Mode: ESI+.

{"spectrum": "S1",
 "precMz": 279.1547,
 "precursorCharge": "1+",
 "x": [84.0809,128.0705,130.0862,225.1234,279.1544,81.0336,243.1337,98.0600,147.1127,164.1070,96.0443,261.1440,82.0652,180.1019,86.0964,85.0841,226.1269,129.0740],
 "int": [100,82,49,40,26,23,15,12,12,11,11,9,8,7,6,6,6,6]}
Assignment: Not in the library, but it fragments like fructosyl-lysine (NC(CCCCNCC(=O)C(O)C(O)C(O)CO)C(=O)O) offset by -30.0106 = -CH2O. (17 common, 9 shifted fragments) So [M+H]+ of C11H22N2O6. The scaffold is a hypothesis. Elutes at 14 s.
Peaks:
81.0336 C5H5O+
82.0652 C5H8N+
84.0809 C5H10N+
86.0964 C5H12N+
96.0443 C5H6NO+
98.0600 C5H8NO+
128.0705 C6H10NO2+
130.0862 C6H12NO2+
147.1127 C6H15N2O2+
164.1070 C10H14NO+
180.1019 C10H14NO2+
225.1234 C11H17N2O3+
243.1337 C11H19N2O4+
261.1440 C11H21N2O5+
279.1544 precursor

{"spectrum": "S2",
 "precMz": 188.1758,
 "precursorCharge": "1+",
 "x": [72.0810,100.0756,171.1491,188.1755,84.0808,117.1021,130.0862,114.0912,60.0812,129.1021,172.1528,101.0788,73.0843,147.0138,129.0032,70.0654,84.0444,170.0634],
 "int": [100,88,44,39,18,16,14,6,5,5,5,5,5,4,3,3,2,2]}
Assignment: Putatively N1-Acetylspermidine (C9H21N3O, [M+H]+): CC(=O)NCCCNCCCCN. Elutes at 15 s.
Peaks:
60.0812 C3H10N+
70.0654 C4H8N+
72.0810 C4H10N+ (*CCCCN)
84.0808 C5H10N+
100.0756 C5H10NO+ (*CCCNC(C)=O)
114.0912 C6H12NO+
117.1021 C5H13N2O+ (*NCCCNC(C)=O)
129.1021 C6H13N2O+ (*CNCCCNC(C)=O)
171.1491 C9H19N2O+
188.1755 precursor

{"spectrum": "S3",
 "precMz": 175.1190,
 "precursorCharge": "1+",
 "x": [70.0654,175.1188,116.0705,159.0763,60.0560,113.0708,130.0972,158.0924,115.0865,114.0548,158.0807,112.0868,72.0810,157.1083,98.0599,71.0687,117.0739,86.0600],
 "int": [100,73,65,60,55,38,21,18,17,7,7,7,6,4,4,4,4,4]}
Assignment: [M+H]+ of C6H14N4O2: Arginine, NC(N)=NCCCC(N)C(=O)O. Elutes at 16 s.
Peaks:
70.0654 C4H8N+
72.0810 C4H10N+
112.0868 C5H10N3+
113.0708 C5H9N2O+
114.0548 C5H8NO2+
115.0865 C5H11N2O+
116.0705 C5H10NO2+ (*CCCC(N)C(=O)O)
130.0972 C5H12N3O+
157.1083 C6H13N4O+
158.0924 C6H12N3O2+
175.1188 precursor
Structure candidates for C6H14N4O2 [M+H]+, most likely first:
Arginine, NC(N)=NCCCC(N)C(=O)O 0.93
something else 0.07

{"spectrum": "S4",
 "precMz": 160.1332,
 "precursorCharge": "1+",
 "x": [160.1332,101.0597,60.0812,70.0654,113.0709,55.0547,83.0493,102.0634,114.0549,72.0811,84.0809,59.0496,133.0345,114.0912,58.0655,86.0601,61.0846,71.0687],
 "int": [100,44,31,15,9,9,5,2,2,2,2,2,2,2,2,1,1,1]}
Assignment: Composition C8H18NO2+; not identified further. Elutes at 18 s.
Peaks:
55.0547 C4H7+
60.0812 C3H10N+
70.0654 C4H8N+
72.0811 C4H10N+
83.0493 C5H7O+
101.0597 C5H9O2+
160.1332 precursor

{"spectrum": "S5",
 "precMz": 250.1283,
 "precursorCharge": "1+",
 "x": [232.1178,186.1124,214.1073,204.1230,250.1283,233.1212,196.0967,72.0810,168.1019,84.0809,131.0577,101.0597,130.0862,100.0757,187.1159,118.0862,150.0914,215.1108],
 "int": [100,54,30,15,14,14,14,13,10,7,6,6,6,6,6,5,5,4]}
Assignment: Likely formula C10H19NO6 ([M+H]+, ion C10H20NO6+). Likely class: Carboxylic acids and derivatives. Elutes at 18 s.
Peaks:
72.0810 C4H10N+
84.0809 C5H10N+
100.0757 C5H10NO+
101.0597 C5H9O2+
118.0862 C5H12NO2+
130.0862 C6H12NO2+
150.0914 C9H12NO+
168.1019 C9H14NO2+
186.1124 C9H16NO3+
196.0967 C10H14NO3+
204.1230 C9H18NO4+
214.1073 C10H16NO4+
232.1178 C10H18NO5+
250.1283 precursor
Structure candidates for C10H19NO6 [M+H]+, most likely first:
CC(C)C(NCC1(O)OCC(O)C1O)C(=O)O (in silico) 0.14
CC(C)C(NCC(=O)C(O)C(O)CO)C(=O)O 0.13
O=C(O)CCCCNCC1(O)OCC(O)C1O 0.04
something else 0.69

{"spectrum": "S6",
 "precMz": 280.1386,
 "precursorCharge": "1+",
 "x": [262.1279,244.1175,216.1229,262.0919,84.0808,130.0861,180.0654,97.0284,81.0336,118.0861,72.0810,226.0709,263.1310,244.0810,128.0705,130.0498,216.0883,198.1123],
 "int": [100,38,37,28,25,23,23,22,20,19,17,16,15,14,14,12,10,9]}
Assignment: Likely formula C11H21NO7 ([M+H]+, ion C11H22NO7+). Likely class: Carboxylic acids and derivatives. Elutes at 18 s.
Peaks:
72.0810 C4H10N+
81.0336 C5H5O+
84.0808 C5H10N+
97.0284 C5H5O2+
118.0861 C5H12NO2+
128.0705 C6H10NO2+
130.0498 C5H8NO3+
130.0861 C6H12NO2+
180.0654 C9H10NO3+
198.1123 C10H16NO3+
216.0883 C9H14NO5+
216.1229 C10H18NO4+
244.1175 C11H18NO5+
262.1279 C11H20NO6+
Structure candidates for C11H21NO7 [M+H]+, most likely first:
CC(C)C(NCC(=O)C(O)C(O)C(O)CO)C(=O)O 0.14
N-(1-Deoxy-1-fructosyl)valine, CC(C)C(NCC1(O)OC(CO)C(O)C1O)C(=O)O 0.11
N-(1-deoxy-fructopyranos-1-yl)-valine betaine, CC(C)C(NCC1(O)OCC(O)C(O)C1O)C(=O)O 0.09
something else 0.66

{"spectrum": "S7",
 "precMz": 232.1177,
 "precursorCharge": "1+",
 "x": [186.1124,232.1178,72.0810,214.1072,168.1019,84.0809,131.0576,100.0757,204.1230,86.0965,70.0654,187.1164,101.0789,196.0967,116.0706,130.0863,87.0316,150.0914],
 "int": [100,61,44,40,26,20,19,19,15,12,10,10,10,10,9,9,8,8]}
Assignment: Composition C10H18NO5+; not identified further. Likely class: Carboxylic acids and derivatives. Elutes at 18 s.
Peaks:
70.0654 C4H8N+
72.0810 C4H10N+
84.0809 C5H10N+
86.0965 C5H12N+
100.0757 C5H10NO+
116.0706 C5H10NO2+
130.0863 C6H12NO2+
150.0914 C9H12NO+
168.1019 C9H14NO2+
186.1124 C9H16NO3+
196.0967 C10H14NO3+
204.1230 C9H18NO4+
214.1072 C10H16NO4+
232.1178 precursor

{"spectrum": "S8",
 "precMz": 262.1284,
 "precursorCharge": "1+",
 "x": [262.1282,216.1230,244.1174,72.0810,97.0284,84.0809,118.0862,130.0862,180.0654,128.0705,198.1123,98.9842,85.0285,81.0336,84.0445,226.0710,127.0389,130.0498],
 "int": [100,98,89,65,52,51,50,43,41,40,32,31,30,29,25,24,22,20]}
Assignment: Composition C11H20NO6+; not identified further. Likely class: Carboxylic acids and derivatives. Elutes at 18 s.
Peaks:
72.0810 C4H10N+
81.0336 C5H5O+
84.0445 C4H6NO+
84.0809 C5H10N+
85.0285 C4H5O2+
97.0284 C5H5O2+
118.0862 C5H12NO2+
127.0389 C6H7O3+
128.0705 C6H10NO2+
130.0498 C5H8NO3+
130.0862 C6H12NO2+
180.0654 C9H10NO3+
198.1123 C10H16NO3+
216.1230 C10H18NO4+
244.1174 C11H18NO5+
262.1282 precursor

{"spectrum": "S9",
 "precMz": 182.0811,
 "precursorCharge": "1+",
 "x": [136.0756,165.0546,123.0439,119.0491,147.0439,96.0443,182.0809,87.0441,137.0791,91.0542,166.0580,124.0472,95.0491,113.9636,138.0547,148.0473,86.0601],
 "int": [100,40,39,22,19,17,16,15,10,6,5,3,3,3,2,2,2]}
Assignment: [M+H]+ of Tyrosine (C9H11NO3); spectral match. NC(Cc1ccc(O)cc1)C(=O)O. Elutes at 19 s.
Peaks:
91.0542 C7H7+
95.0491 C6H7O+
119.0491 C8H7O+
123.0439 C7H7O2+
136.0756 C8H10NO+
147.0439 C9H7O2+
165.0546 C9H9O3+
182.0809 precursor

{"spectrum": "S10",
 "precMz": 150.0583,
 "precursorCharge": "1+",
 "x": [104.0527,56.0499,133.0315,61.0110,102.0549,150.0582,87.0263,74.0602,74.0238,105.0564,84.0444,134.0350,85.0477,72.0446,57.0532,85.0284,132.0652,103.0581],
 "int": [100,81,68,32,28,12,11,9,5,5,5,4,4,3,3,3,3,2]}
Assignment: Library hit: Methionine; C5H11NO2S; [M+H]+; CSCCC(N)C(=O)O. Class: Organic acids and derivatives > Carboxylic acids and derivatives. Elutes at 20 s.
Peaks:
56.0499 C3H6N+
61.0110 C2H5S+
74.0238 C2H4NO2+
74.0602 C3H8NO+
84.0444 C4H6NO+
85.0284 C4H5O2+
87.0263 C4H7S+
102.0549 C4H8NO2+
104.0527 C4H10NS+
133.0315 C5H9O2S+
150.0582 precursor

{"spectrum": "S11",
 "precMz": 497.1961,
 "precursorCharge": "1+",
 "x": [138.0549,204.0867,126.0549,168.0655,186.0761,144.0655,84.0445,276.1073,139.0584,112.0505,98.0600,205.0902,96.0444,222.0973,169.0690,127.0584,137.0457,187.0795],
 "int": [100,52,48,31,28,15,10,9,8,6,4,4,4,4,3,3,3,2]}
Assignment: [M+H]+, C19H32N2O13, C1(CO)OC(O)C(NC(C)=O)C(OC(C)C(=O)O)C1OC1OC(CO)C(O)C(O)C1NC(C)=O, (NAG)(NAM)-None [level 2]. Elutes at 23 s.
Peaks:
84.0445 C4H6NO+
98.0600 C5H8NO+
126.0549 C6H8NO2+
138.0549 C7H8NO2+
144.0655 C6H10NO3+
168.0655 C8H10NO3+
186.0761 C8H12NO4+
204.0867 C8H14NO5+ HexNAc oxonium
276.1073 C11H18NO7+ (*C1C(CO)OC(O)C(NC(C)=O)C1OC(C)C(=O)O)

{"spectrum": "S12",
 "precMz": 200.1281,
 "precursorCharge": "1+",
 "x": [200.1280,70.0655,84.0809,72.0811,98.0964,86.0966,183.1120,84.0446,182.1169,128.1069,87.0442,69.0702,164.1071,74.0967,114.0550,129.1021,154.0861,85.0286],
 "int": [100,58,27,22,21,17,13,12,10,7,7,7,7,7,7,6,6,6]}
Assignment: Composition C10H18NO3+; not identified further. Elutes at 23 s.
Peaks:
69.0702 C5H9+
70.0655 C4H8N+
72.0811 C4H10N+
74.0967 C4H12N+
84.0446 C4H6NO+
84.0809 C5H10N+
85.0286 C4H5O2+
86.0966 C5H12N+
87.0442 C4H7O2+
98.0964 C6H12N+
114.0550 C5H8NO2+
128.1069 C7H14NO+
154.0861 C8H12NO2+
164.1071 C10H14NO+
182.1169 C10H16NO2+
200.1280 precursor

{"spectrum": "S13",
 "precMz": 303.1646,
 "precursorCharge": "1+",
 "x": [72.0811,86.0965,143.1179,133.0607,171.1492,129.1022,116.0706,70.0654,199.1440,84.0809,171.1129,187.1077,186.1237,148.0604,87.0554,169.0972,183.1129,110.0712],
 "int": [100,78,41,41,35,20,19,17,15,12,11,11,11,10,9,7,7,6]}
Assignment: Likely formula C12H22N4O5 ([M+H]+, ion C12H23N4O5+). Likely class: Polypeptides. Elutes at 24 s.
Peaks:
70.0654 C4H8N+
72.0811 C4H10N+
84.0809 C5H10N+
86.0965 C5H12N+
87.0554 C3H7N2O+
110.0712 C5H8N3+
116.0706 C5H10NO2+
129.1022 C6H13N2O+
133.0607 C4H9N2O3+
143.1179 C7H15N2O+
148.0604 C5H10NO4+
169.0972 C8H13N2O2+
171.1129 C8H15N2O2+
171.1492 C9H19N2O+
183.1129 C9H15N2O2+
186.1237 C8H16N3O2+
187.1077 C8H15N2O3+
199.1440 C10H19N2O2+

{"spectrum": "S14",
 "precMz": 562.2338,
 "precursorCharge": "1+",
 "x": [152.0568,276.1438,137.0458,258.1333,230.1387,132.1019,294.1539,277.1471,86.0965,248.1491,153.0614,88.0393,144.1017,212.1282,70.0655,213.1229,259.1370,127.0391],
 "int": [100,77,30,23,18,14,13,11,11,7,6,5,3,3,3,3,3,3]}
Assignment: Not annotated. Elutes at 25 s.

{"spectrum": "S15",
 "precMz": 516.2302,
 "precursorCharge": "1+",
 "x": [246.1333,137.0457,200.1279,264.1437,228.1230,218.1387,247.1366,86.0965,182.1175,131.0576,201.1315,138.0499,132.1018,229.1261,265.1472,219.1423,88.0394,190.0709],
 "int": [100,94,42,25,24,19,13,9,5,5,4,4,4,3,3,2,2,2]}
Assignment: Unknown. Elutes at 26 s.

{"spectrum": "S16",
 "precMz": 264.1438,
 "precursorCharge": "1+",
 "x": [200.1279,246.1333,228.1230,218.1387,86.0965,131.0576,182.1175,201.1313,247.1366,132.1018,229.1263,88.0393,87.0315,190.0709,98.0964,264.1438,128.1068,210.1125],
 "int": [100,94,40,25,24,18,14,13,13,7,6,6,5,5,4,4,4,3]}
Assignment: Level 3: related to the [M+H]+ ion of a known compound, CC(C)CC(NC(C=O)C(O)C(O)C(O)CO)C(=O)O, with -CH2O (-30.0106 Da). (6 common, 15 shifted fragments) So [M+H]+ of C11H21NO6. The link is tentative. May be an in-source fragment of S15. Elutes at 29 s.
Peaks:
86.0965 C5H12N+
88.0393 C3H6NO2+
98.0964 C6H12N+
128.1068 C7H14NO+
132.1018 C6H14NO2+
182.1175 C10H16NO2+
190.0709 C7H12NO5+
200.1279 C10H18NO3+
210.1125 C11H16NO3+
218.1387 C10H20NO4+
228.1230 C11H18NO4+
246.1333 C11H20NO5+
264.1438 precursor

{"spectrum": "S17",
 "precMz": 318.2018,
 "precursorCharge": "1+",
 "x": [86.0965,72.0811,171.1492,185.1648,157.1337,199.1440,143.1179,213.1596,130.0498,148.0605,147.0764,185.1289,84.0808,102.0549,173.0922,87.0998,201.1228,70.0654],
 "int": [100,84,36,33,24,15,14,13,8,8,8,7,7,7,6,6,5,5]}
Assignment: Likely formula C14H27N3O5 ([M+H]+, ion C14H28N3O5+). Elutes at 30 s.
Peaks:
70.0654 C4H8N+
72.0811 C4H10N+
84.0808 C5H10N+
86.0965 C5H12N+
102.0549 C4H8NO2+
130.0498 C5H8NO3+
143.1179 C7H15N2O+
147.0764 C5H11N2O3+
148.0605 C5H10NO4+
157.1337 C8H17N2O+
171.1492 C9H19N2O+
173.0922 C7H13N2O3+
185.1289 C9H17N2O2+
185.1648 C10H21N2O+
199.1440 C10H19N2O2+
201.1228 C9H17N2O3+
213.1596 C11H21N2O2+

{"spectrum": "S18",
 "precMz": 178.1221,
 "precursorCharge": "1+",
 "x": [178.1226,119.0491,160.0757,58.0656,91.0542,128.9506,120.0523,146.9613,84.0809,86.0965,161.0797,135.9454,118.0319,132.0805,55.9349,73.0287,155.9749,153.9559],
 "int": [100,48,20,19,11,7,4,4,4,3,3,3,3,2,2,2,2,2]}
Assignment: Composition C11H16NO+; not identified further. Elutes at 30 s.
Peaks:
58.0656 C3H8N+
84.0809 C5H10N+
86.0965 C5H12N+
91.0542 C7H7+
119.0491 C8H7O+
132.0805 C9H10N+
178.1226 precursor
Structure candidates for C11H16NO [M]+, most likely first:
(2-formylphenyl)methyl-trimethylazanium, C[N+](C)(C)Cc1ccccc1C=O 0.40
trimethyl(phenacyl)azanium, C[N+](C)(C)CC(=O)c1ccccc1 0.23
something else 0.37

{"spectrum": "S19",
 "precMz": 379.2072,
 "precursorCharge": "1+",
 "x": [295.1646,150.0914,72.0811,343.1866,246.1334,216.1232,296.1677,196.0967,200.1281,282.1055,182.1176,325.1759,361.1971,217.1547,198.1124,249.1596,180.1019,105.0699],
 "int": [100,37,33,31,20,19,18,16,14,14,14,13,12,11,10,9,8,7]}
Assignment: Likely formula C16H30N2O8 ([M+H]+, ion C16H31N2O8+). Likely class: Carboxylic acids and derivatives. Elutes at 31 s.
Peaks:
72.0811 C4H10N+
105.0699 C8H9+
150.0914 C9H12NO+
180.1019 C10H14NO2+
182.1176 C10H16NO2+
196.0967 C10H14NO3+
198.1124 C10H16NO3+
200.1281 C10H18NO3+
216.1232 C10H18NO4+
217.1547 C10H21N2O3+
246.1334 C11H20NO5+
249.1596 C14H21N2O2+
295.1646 C15H23N2O4+
325.1759 C16H25N2O5+
343.1866 C16H27N2O6+
361.1971 C16H29N2O7+
Structure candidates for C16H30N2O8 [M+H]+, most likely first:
CC(C)C(NC(=O)C(NCC(=O)C(O)C(O)C(O)CO)C(C)C)C(=O)O (in silico) 0.12
CC(C)C(NC(=O)C(NCC1(O)OC(CO)C(O)C1O)C(C)C)C(=O)O (in silico) 0.04
something else 0.84

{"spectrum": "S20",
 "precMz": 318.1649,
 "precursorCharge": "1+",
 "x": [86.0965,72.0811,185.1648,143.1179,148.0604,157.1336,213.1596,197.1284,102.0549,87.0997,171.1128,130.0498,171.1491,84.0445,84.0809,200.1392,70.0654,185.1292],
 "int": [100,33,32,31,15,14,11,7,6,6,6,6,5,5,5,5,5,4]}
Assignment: Likely formula C13H23N3O6 ([M+H]+, ion C13H24N3O6+). Likely class: Polypeptides. Elutes at 33 s.
Peaks:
70.0654 C4H8N+
72.0811 C4H10N+
84.0445 C4H6NO+
84.0809 C5H10N+
86.0965 C5H12N+
102.0549 C4H8NO2+
130.0498 C5H8NO3+
143.1179 C7H15N2O+
148.0604 C5H10NO4+
157.1336 C8H17N2O+
171.1128 C8H15N2O2+
171.1491 C9H19N2O+
185.1292 C9H17N2O2+
185.1648 C10H21N2O+
197.1284 C10H17N2O2+
200.1392 C9H18N3O2+
213.1596 C11H21N2O2+

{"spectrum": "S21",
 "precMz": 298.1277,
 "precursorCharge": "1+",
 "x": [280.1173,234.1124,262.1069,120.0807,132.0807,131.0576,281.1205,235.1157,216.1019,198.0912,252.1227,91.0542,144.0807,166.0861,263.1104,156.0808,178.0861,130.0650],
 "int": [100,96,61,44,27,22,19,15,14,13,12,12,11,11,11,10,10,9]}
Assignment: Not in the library, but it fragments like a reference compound (O=CC(NC(Cc1ccccc1)C(=O)O)C(O)C(O)C(O)CO) offset by -30.0106 = -CH2O. 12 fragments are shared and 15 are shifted. Formula C14H19NO6, [M+H]+. The scaffold is a hypothesis. Elutes at 33 s.
Peaks:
91.0542 C7H7+
120.0807 C8H10N+
130.0650 C9H8N+
132.0807 C9H10N+
144.0807 C10H10N+
156.0808 C11H10N+
166.0861 C9H12NO2+
178.0861 C10H12NO2+
198.0912 C13H12NO+
216.1019 C13H14NO2+
234.1124 C13H16NO3+
252.1227 C13H18NO4+
262.1069 C14H16NO4+
280.1173 C14H18NO5+

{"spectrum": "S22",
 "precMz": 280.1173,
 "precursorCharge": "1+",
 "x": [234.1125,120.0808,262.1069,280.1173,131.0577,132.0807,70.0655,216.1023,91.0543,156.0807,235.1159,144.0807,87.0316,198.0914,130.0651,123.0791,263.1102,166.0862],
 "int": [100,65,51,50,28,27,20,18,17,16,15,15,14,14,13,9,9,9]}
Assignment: Composition C14H18NO5+; not identified further. Likely class: Carboxylic acids and derivatives. Possibly formed in the source. Co-elutes with S21, which gives this ion as a fragment: possibly formed in the source. Elutes at 33 s.
Peaks:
70.0655 C4H8N+
91.0543 C7H7+
120.0808 C8H10N+
130.0651 C9H8N+
132.0807 C9H10N+
144.0807 C10H10N+
156.0807 C11H10N+
166.0862 C9H12NO2+
198.0914 C13H12NO+
216.1023 C13H14NO2+
234.1125 C13H16NO3+
262.1069 C14H16NO4+
280.1173 precursor

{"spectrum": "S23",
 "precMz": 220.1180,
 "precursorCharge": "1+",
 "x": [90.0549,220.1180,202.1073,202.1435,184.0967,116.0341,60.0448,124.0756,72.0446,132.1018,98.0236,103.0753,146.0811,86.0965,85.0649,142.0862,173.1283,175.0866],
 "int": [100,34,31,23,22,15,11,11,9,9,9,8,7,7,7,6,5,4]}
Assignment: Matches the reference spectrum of pantothenic acid. Formula C9H17NO5, ion [M+H]+, structure CC(C)(CO)C(O)C(=O)NCCC(=O)O. Elutes at 36 s.
Peaks:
72.0446 C3H6NO+
85.0649 C5H9O+
86.0965 C5H12N+
90.0549 C3H8NO2+
98.0236 C4H4NO2+
103.0753 C5H11O2+ (*C(O)C(C)(C)CO)
116.0341 C4H6NO3+ (*C(=O)NCCC(=O)O)
124.0756 C7H10NO+
142.0862 C7H12NO2+
184.0967 C9H14NO3+
202.1073 C9H16NO4+
220.1180 precursor

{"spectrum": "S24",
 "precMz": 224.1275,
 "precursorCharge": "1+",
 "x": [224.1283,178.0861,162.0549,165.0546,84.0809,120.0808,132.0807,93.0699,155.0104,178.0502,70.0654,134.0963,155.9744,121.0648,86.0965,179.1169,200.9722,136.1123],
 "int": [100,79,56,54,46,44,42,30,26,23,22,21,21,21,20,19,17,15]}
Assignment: Composition C12H18NO3+; not identified further. Elutes at 37 s.
Peaks:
70.0654 C4H8N+
84.0809 C5H10N+
86.0965 C5H12N+
93.0699 C7H9+
120.0808 C8H10N+
121.0648 C8H9O+
132.0807 C9H10N+
134.0963 C9H12N+
136.1123 C9H14N+
162.0549 C9H8NO2+
165.0546 C9H9O3+
178.0861 C10H12NO2+
224.1283 precursor

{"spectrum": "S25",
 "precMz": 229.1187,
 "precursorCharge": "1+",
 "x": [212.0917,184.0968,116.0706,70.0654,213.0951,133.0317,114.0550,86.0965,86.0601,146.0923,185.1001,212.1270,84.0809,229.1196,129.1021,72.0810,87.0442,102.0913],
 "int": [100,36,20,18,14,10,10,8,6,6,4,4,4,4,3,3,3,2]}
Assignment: Likely formula C10H16N2O4 ([M+H]+, ion C10H17N2O4+). Likely class: Carboxylic acids and derivatives. Elutes at 37 s.
Peaks:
70.0654 C4H8N+
86.0601 C4H8NO+
86.0965 C5H12N+
114.0550 C5H8NO2+
116.0706 C5H10NO2+
184.0968 C9H14NO3+
212.0917 C10H14NO4+
229.1196 precursor
Structure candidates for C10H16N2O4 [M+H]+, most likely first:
NC(=O)CCCC(=O)N1CCCC1C(=O)O (in silico) 0.22
CC(CC(N)=O)C(=O)N1CCCC1C(=O)O 0.04
something else 0.74

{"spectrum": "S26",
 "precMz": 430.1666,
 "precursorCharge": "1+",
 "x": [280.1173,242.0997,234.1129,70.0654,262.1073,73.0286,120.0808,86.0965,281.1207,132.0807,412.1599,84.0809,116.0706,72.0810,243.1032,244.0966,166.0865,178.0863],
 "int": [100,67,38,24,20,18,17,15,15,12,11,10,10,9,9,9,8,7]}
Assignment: Likely formula C19H27NO10 ([M+H]+, ion C19H28NO10+). Elutes at 37 s.
Peaks:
70.0654 C4H8N+
72.0810 C4H10N+
73.0286 C3H5O2+
84.0809 C5H10N+
86.0965 C5H12N+
116.0706 C5H10NO2+
120.0808 C8H10N+
132.0807 C9H10N+
166.0865 C9H12NO2+
178.0863 C10H12NO2+
234.1129 C13H16NO3+
262.1073 C14H16NO4+
280.1173 C14H18NO5+
412.1599 C19H26NO9+

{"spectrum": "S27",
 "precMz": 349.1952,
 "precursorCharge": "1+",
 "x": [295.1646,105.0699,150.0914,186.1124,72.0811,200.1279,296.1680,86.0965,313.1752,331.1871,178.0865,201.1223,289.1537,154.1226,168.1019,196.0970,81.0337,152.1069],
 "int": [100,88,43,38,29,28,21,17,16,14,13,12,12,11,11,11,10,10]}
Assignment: Likely formula C15H28N2O7 ([M+H]+, ion C15H29N2O7+). Likely class: Carboxylic acids and derivatives. Elutes at 38 s.
Peaks:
72.0811 C4H10N+
81.0337 C5H5O+
86.0965 C5H12N+
105.0699 C8H9+
150.0914 C9H12NO+
152.1069 C9H14NO+
154.1226 C9H16NO+
168.1019 C9H14NO2+
178.0865 C10H12NO2+
186.1124 C9H16NO3+
200.1279 C10H18NO3+
201.1223 C9H17N2O3+
295.1646 C15H23N2O4+
313.1752 C15H25N2O5+
331.1871 C15H27N2O6+

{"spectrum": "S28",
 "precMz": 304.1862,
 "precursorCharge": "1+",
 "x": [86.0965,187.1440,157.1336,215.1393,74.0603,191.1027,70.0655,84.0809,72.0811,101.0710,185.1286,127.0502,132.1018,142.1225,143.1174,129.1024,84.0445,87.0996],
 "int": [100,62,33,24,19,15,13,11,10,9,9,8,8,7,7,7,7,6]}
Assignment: Likely formula C13H25N3O5 ([M+H]+, ion C13H26N3O5+). Likely class: Polypeptides. Elutes at 38 s.
Peaks:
70.0655 C4H8N+
72.0811 C4H10N+
74.0603 C3H8NO+
84.0445 C4H6NO+
84.0809 C5H10N+
86.0965 C5H12N+
101.0710 C4H9N2O+
127.0502 C5H7N2O2+
129.1024 C6H13N2O+
132.1018 C6H14NO2+
142.1225 C8H16NO+
143.1174 C7H15N2O+
157.1336 C8H17N2O+
185.1286 C9H17N2O2+
187.1440 C9H19N2O2+
191.1027 C7H15N2O4+
215.1393 C10H19N2O3+
Structure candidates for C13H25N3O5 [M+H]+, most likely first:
Ile-Ala-Thr, CCC(C)C(N)C(=O)NC(C)C(=O)NC(C(=O)O)C(C)O 0.24
Leu-Ala-Thr, CC(C)CC(N)C(=O)NC(C)C(=O)NC(C(=O)O)C(C)O 0.06
something else 0.70

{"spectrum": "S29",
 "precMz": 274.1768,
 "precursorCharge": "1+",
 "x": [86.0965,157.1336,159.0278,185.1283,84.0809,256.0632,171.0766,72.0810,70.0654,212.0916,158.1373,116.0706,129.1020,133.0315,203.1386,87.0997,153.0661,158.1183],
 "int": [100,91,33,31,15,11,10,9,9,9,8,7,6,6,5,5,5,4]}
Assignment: Likely formula C12H23N3O4 ([M+H]+, ion C12H24N3O4+). Elutes at 39 s.
Peaks:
70.0654 C4H8N+
72.0810 C4H10N+
84.0809 C5H10N+
86.0965 C5H12N+
116.0706 C5H10NO2+
129.1020 C6H13N2O+
157.1336 C8H17N2O+
158.1183 C8H16NO2+
171.0766 C7H11N2O3+
185.1283 C9H17N2O2+
203.1386 C9H19N2O3+
Structure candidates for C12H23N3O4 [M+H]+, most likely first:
Ile-Ala-Ala, CCC(C)C(N)C(=O)NC(C)C(=O)NC(C)C(=O)O 0.15
Leu-Ala-Ala, CC(C)CC(N)C(=O)NC(C)C(=O)NC(C)C(=O)O 0.11
something else 0.74

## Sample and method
Species: Mus musculus
Acquired on: Q Exactive
Study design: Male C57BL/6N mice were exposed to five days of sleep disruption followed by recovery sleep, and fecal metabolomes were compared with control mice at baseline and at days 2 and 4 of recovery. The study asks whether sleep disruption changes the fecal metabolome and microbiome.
Method: C18 UHPLC, Q Exactive, positive mode
Material: feces
Strain: C57BL/6N
Title: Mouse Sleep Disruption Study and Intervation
